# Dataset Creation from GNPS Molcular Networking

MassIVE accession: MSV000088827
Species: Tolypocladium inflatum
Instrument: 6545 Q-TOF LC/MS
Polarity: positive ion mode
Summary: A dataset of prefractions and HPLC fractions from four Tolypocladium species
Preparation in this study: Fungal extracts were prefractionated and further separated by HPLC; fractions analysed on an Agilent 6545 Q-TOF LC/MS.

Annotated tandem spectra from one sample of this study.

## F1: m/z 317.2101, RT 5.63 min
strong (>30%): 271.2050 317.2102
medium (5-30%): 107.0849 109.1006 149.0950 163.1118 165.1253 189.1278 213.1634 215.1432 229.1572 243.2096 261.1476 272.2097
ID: Ion formula C20H29O3+; adduct and structure open. Likely class: Prenol lipids. (p = 1.00).
Peak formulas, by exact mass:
- 107.0849: C8H11+
- 109.1006: C8H13+
- 149.0950: C10H13O+
- 163.1118: C11H15O+
- 189.1278: C13H17O+
- 213.1634: C16H21+
- 215.1432: C15H19O+
- 229.1572: C16H21O+
- 243.2096: C18H27+
- 261.1476: C16H21O3+
- 271.2050: C19H27O+
- 317.2102: C20H29O3+ precursor

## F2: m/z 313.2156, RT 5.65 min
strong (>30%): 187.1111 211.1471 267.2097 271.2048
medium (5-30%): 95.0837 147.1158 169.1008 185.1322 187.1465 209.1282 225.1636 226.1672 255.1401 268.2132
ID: Ion formula C21H29O2+; adduct and structure open. (p = 0.99).
Peak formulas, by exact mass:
- 147.1158: C11H15+
- 169.1008: C13H13+
- 185.1322: C14H17+
- 187.1111: C13H15O+
- 211.1471: C16H19+
- 225.1636: C17H21+
- 267.2097: C20H27+
- 271.2048: C19H27O+

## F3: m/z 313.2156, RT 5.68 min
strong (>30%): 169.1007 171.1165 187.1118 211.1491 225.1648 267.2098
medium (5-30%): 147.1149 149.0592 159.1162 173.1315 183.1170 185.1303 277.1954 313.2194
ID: Ion formula C21H29O2+; adduct and structure open. (p = 1.00).
Peak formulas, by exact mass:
- 149.0592: C9H9O2+
- 159.1162: C12H15+
- 169.1007: C13H13+
- 171.1165: C13H15+
- 173.1315: C13H17+
- 183.1170: C14H15+
- 187.1118: C13H15O+
- 211.1491: C16H19+
- 225.1648: C17H21+
- 267.2098: C20H27+
- 277.1954: C21H25+
- 313.2194: C21H29O2+ precursor

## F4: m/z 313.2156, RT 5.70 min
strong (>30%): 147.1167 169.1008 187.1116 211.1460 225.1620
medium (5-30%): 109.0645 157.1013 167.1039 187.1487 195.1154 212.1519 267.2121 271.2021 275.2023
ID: Ion formula C21H29O2+; adduct and structure open. (p = 0.99).
Peak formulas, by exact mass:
- 109.0645: C7H9O+
- 147.1167: C11H15+
- 157.1013: C12H13+
- 169.1008: C13H13+
- 187.1116: C13H15O+
- 187.1487: C14H19+
- 195.1154: C15H15+
- 225.1620: C17H21+
- 267.2121: C20H27+

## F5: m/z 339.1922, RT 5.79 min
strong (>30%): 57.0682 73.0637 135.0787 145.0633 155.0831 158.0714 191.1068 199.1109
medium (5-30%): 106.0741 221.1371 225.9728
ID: Ion formula C20H28NaO3+; adduct and structure open. Another ion of the same compound would help confirm this. (p = 0.97).
Peak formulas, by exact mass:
- 73.0637: C4H9O+
- 135.0787: C7H12NaO+
- 158.0714: C11H10O+•
- 191.1068: C12H15O2+
- 199.1109: C14H15O+

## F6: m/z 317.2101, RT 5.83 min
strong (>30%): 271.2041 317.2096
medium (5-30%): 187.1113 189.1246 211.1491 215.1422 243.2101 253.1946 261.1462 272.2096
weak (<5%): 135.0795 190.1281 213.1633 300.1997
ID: C20H29O3+; most likely C20H28O3 as [M+H]+. No structure assigned. (p = 0.74).
Peak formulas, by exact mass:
- 135.0795: C9H11O+
- 187.1113: C13H15O+
- 211.1491: C16H19+
- 213.1633: C16H21+
- 215.1422: C15H19O+
- 243.2101: C18H27+
- 253.1946: C19H25+
- 271.2041: C19H27O+
- 317.2096: C20H29O3+ precursor
Possible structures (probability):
- 7-oxo-13-epi-pimara-8,15-dien-18-oic acid, C=CC1(C)CCC2=C(C1)C(=O)CC1C(C)(C(=O)O)CCCC21C as [M+H]+, p=0.13
- CC(C)C1(O)C=C2C(=O)CC3C(C)(C(=O)O)CCCC3(C)C2CC1 as [M+H-H2O]+, p=0.03
- not listed, p=0.84

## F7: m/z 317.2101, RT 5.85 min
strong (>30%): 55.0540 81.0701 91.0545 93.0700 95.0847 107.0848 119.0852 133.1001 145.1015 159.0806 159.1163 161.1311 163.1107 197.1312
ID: C20H29O3+; most likely C20H28O3 as [M+H]+. No structure assigned. (p = 0.97).
Peak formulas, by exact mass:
- 55.0540: C4H7+
- 81.0701: C6H9+
- 91.0545: C7H7+
- 93.0700: C7H9+
- 95.0847: C7H11+
- 107.0848: C8H11+
- 119.0852: C9H11+
- 133.1001: C10H13+
- 145.1015: C11H13+
- 159.0806: C11H11O+
- 159.1163: C12H15+
- 163.1107: C11H15O+
- 197.1312: C15H17+
Possible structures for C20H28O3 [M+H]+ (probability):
- hydroxyretinoate, CC(C=CC1=C(C)C(O)CCC1(C)C)=CC=CC(C)=CC(=O)O, p=0.16
- C=CC1(C)CC2CCC3C(C)(C(=O)O)CCCC3(C)C2=CC1=O, p=0.06
- CC(C)c1ccc2c(c1)C(O)CC1C(C)(C(=O)O)CCCC21C, p=0.05
- Hardwickic acid, CC1CCC2(C)C(C(=O)O)=CCCC2C1(C)CCc1ccoc1, p=0.05
- Rosenonolactone, C=CC1(C)CCC2(C)C(C1)C(=O)CC1C3(C)CCCC12OC3=O, p=0.04
- not listed, p=0.64

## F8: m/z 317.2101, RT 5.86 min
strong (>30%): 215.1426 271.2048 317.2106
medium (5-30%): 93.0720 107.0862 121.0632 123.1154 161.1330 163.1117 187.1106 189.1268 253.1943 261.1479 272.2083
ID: C20H29O3+; most likely C20H28O3 as [M+H]+. No structure assigned. (p = 0.92).
Peak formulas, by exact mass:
- 107.0862: C8H11+
- 161.1330: C12H17+
- 163.1117: C11H15O+
- 187.1106: C13H15O+
- 189.1268: C13H17O+
- 215.1426: C15H19O+
- 253.1943: C19H25+
- 261.1479: C16H21O3+
- 271.2048: C19H27O+
- 317.2106: C20H29O3+ precursor
Possible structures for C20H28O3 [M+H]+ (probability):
- 7-oxo-13-epi-pimara-8,15-dien-18-oic acid, C=CC1(C)CCC2=C(C1)C(=O)CC1C(C)(C(=O)O)CCCC21C, p=0.46
- C=CC1(C)CCC2=C(CCC3C(C)(C(=O)O)CCCC23C)C1=O, p=0.21
- C=CC1(C)CC2CCC3C(C)(C(=O)O)CCCC3(C)C2=CC1=O, p=0.05
- CC(C)C1=CCC2C(=CCC3C(C)(C(=O)O)CCCC23C)C1=O, p=0.05
- not listed, p=0.23
